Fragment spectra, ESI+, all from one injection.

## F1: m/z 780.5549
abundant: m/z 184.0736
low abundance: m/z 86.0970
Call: Composition C42H80NNaO8P+; not identified further. Another ion of the same compound would help confirm this. Retention 18.0 min.
Assigned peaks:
  86.0970 C5H12N+

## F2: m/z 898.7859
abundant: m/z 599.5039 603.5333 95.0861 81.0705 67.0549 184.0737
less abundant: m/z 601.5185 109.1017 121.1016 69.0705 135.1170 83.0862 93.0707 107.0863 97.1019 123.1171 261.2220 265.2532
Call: triacylglycerol; TG 54:5; C57H100O6; [M+NH4]+. Retention 18.0 min.
Assigned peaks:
  599.5039 C39H67O4+
  265.2532 C18H33O+
  261.2220 C18H29O+
  135.1170 C10H15+
  123.1171 C9H15+
  121.1016 C9H13+
  109.1017 C8H13+
  107.0863 C8H11+
  97.1019 C7H13+
  95.0861 C7H11+
  93.0707 C7H9+
  83.0862 C6H11+
  81.0705 C6H9+
  69.0705 C5H9+
  67.0549 C5H7+

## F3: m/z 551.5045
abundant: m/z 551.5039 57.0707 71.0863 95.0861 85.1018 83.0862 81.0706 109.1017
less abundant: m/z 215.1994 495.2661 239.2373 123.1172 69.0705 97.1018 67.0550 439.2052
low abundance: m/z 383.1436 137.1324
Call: Composition C35H67O4+; not identified further. Class: Glycerolipids. Retention 17.9 min.
Assigned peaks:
  551.5039 C35H67O4+ precursor
  239.2373 C16H31O+
  137.1324 C10H17+
  123.1172 C9H15+
  109.1017 C8H13+
  97.1018 C7H13+
  95.0861 C7H11+
  85.1018 C6H13+
  83.0862 C6H11+
  81.0706 C6H9+
  71.0863 C5H11+
  69.0705 C5H9+
  67.0550 C5H7+
  57.0707 C4H9+

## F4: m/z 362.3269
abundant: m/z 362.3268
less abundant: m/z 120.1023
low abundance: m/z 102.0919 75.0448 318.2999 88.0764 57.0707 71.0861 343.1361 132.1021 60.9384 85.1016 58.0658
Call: Composition C20H44NO4+; not identified further. Retention 17.9 min.
Assigned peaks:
  362.3268 C20H44NO4+ precursor
  132.1021 C6H14NO2+
  120.1023 C5H14NO2+
  102.0919 C5H12NO+
  88.0764 C4H10NO+
  85.1016 C6H13+
  75.0448 C3H7O2+
  71.0861 C5H11+
  58.0658 C3H8N+
  57.0707 C4H9+

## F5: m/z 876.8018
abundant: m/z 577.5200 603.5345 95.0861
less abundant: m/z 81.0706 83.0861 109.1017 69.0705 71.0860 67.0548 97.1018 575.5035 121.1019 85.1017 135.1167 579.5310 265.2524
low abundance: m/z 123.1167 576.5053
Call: Lipid: TG 52:2 (C55H102O6, [M+NH4]+). Retention 17.9 min.
Assigned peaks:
  577.5200 C37H69O4+
  135.1167 C10H15+
  123.1167 C9H15+
  121.1019 C9H13+
  109.1017 C8H13+
  97.1018 C7H13+
  95.0861 C7H11+
  85.1017 C6H13+
  83.0861 C6H11+
  81.0706 C6H9+
  71.0860 C5H11+
  69.0705 C5H9+
  67.0548 C5H7+

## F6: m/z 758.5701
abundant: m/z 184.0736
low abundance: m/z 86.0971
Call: PC 34:2, C42H80NO8P, [M+H]+; phosphatidylcholine by its class-specific fragments. Sum composition; the individual chains are not resolved. Retention 18.0 min.
Assigned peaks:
  184.0736 C5H15NO4P+
  86.0971 C5H12N+

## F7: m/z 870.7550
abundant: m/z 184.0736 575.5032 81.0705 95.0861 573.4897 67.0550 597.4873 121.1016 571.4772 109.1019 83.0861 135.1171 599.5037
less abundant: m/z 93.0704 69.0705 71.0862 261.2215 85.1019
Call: [M+NH4]+ of TG 52:5, C55H96O6 (rule-based lipid annotation). Retention 18.0 min.
Assigned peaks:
  599.5037 C39H67O4+
  573.4897 C37H65O4+
  571.4772 C37H63O4+
  261.2215 C18H29O+
  135.1171 C10H15+
  121.1016 C9H13+
  109.1019 C8H13+
  95.0861 C7H11+
  93.0704 C7H9+
  85.1019 C6H13+
  83.0861 C6H11+
  81.0705 C6H9+
  71.0862 C5H11+
  69.0705 C5H9+
  67.0550 C5H7+

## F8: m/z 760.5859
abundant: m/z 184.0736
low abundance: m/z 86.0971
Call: Ion C42H83NO8P+, likely [M+H]+ of C42H82NO8P; structure open. Retention 18.0 min.
Assigned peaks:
  184.0736 C5H15NO4P+
  86.0971 C5H12N+

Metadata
Sample origin: Danio rerio
Instrument: Thermo Q Exactive HF-X Orbitrap
Sample metadata: method: reversed phase C18, positive/negative switching, lipidomics; genotype: wild type; time: 4 weeks; material: muscle; chromatography: Reversed phase; ACQUITY UPLC BEH C18 (100 x 2.1mm,1.7um)
Project: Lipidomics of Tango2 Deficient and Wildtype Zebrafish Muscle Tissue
